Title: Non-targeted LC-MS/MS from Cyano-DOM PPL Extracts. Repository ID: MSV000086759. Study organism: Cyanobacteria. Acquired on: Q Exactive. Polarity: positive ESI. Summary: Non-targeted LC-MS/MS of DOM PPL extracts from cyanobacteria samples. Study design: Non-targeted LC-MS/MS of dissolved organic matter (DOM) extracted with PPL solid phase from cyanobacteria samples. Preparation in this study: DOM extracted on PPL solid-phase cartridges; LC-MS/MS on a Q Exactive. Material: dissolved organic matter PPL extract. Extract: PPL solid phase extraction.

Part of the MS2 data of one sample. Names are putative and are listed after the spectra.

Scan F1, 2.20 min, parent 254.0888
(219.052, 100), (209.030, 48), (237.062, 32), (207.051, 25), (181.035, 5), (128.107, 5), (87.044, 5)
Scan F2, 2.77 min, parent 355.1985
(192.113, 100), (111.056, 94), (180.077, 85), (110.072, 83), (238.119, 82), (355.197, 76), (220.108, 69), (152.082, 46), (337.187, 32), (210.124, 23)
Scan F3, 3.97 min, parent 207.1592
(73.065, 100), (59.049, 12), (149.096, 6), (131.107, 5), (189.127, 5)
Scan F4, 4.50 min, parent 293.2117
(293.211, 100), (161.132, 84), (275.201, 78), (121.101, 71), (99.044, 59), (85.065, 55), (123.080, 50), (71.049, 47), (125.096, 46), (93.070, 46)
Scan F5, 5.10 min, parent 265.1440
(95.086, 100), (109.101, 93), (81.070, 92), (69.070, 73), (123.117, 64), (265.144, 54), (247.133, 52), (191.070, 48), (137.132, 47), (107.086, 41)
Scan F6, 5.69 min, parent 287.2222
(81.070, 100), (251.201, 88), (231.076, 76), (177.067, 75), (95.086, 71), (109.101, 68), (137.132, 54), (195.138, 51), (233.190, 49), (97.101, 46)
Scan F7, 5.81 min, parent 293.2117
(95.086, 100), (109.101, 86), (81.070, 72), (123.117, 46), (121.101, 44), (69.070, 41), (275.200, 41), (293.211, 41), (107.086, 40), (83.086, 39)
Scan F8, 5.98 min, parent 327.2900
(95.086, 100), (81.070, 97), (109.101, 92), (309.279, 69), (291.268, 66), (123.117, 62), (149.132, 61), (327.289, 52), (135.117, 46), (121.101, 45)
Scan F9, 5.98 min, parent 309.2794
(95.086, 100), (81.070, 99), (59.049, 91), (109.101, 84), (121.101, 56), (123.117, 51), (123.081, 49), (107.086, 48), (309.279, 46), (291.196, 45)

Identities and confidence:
F1 (254.0888): Composition C9H12N5O4+; not identified further. Another ion of the same compound would help confirm this.
Annotated peaks: 237.062 C9H9N4O4+ (NH3 lost); 219.052 C9H7N4O3+ (H2O + NH3 lost); 209.030 C7H5N4O4+ (C2H7N lost); 207.051 C8H7N4O3+ (CH5NO lost); 181.035 C6H5N4O3+ (C3H7NO lost); 87.044 C4H7O2+
F2 (355.1985): C16H27N4O5+; most likely C16H26N4O5 as [M+H]+. No structure assigned. Confidence 1.00.
Annotated peaks: 355.197 C16H27N4O5+ (precursor); 337.187 C16H25N4O4+ (H2O lost); 238.119 C11H16N3O3+; 220.108 C11H14N3O2+; 210.124 C10H16N3O2+; 192.113 C10H14N3O+; 180.077 C8H10N3O2+; 152.082 C7H10N3O+; 111.056 C5H7N2O+; 110.072 C5H8N3+
Candidates for C16H26N4O5 [M+H]+, with the chance of each: CCC(O)CC(=O)NC(Cc1cnc[nH]1)C(=O)NC(C(=O)O)C(C)C (in silico) 0.16; none of these 0.84
F3 (207.1592): C10H23O4+; most likely C10H22O4 as [M+H]+. No structure assigned. Class: Organooxygen compounds.
Annotated peaks: 131.107 C7H15O2+ (C3H8O2 lost); 73.065 C4H9O+; 59.049 C3H7O+
Candidates for C10H22O4 [M+H]+, with the chance of each: COCC(C)OCC(C)OCC(C)O 0.44; 2-[2-(2-methoxypropoxy)propoxy]propan-1-ol, COC(C)COC(C)COC(C)CO 0.04; none of these 0.52
F4 (293.2117): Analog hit: 1-methyl-4-(6-methylhept-5-en-2-yl)-2,3-dioxabicyclo[2.2.2]oct-5-ene | CC(C)=CCCC(C)C12C=CC(C)(CC1)OO2 | [M+H]+ | delta +56.0262 | +C3H4O. Ion C18H29O3+, neutral C18H28O3. The link is tentative.
Annotated peaks: 293.211 C18H29O3+ (precursor); 275.201 C18H27O2+ (H2O lost); 161.132 C12H17+; 125.096 C8H13O+; 123.080 C8H11O+; 121.101 C9H13+; 93.070 C7H9+; 85.065 C5H9O+; 71.049 C4H7O+
F5 (265.1440): Composition C15H21O4+; not identified further. Confidence 1.00.
Annotated peaks: 265.144 C15H21O4+ (precursor); 247.133 C15H19O3+ (H2O lost); 191.070 C11H11O3+ (C4H10O lost); 137.132 C10H17+; 123.117 C9H15+; 109.101 C8H13+; 107.086 C8H11+; 95.086 C7H11+; 81.070 C6H9+; 69.070 C5H9+
F6 (287.2222): C16H31O4+; most likely C16H30O4 as [M+H]+. No structure assigned. Confidence 0.95.
Annotated peaks: 251.201 C16H27O2+ (2 H2O lost); 233.190 C16H25O+ (3 H2O lost); 137.132 C10H17+; 109.101 C8H13+; 97.101 C7H13+; 95.086 C7H11+; 81.070 C6H9+
F7 (293.2117): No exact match. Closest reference: FA 18:2;O ([M+H-H2O]+ 279.2319), shifted by +13.9793 (+O -H2). That gives C18H29O3+. Suggests CH2 oxidized to a carbonyl. The formula is firmer than the structure.
Annotated peaks: 293.211 C18H29O3+ (precursor); 275.200 C18H27O2+ (H2O lost); 123.117 C9H15+; 121.101 C9H13+; 109.101 C8H13+; 107.086 C8H11+; 95.086 C7H11+; 83.086 C6H11+; 81.070 C6H9+; 69.070 C5H9+
F8 (327.2900): Level 3: related to FA 18:1, with +C2H4O (+44.0262 Da). So [M+H]+ of C20H38O3. The formula is firmer than the structure.
Annotated peaks: 327.289 C20H39O3+ (precursor); 309.279 C20H37O2+ (H2O lost); 291.268 C20H35O+ (2 H2O lost); 149.132 C11H17+; 135.117 C10H15+; 123.117 C9H15+; 121.101 C9H13+; 109.101 C8H13+; 95.086 C7H11+; 81.070 C6H9+
F9 (309.2794): Composition C20H37O2+; not identified further. Confidence 1.00. Possibly an in-source product of F8.
Annotated peaks: 309.279 C20H37O2+ (precursor); 123.117 C9H15+; 123.081 C8H11O+; 121.101 C9H13+; 109.101 C8H13+; 107.086 C8H11+; 95.086 C7H11+; 81.070 C6H9+; 59.049 C3H7O+
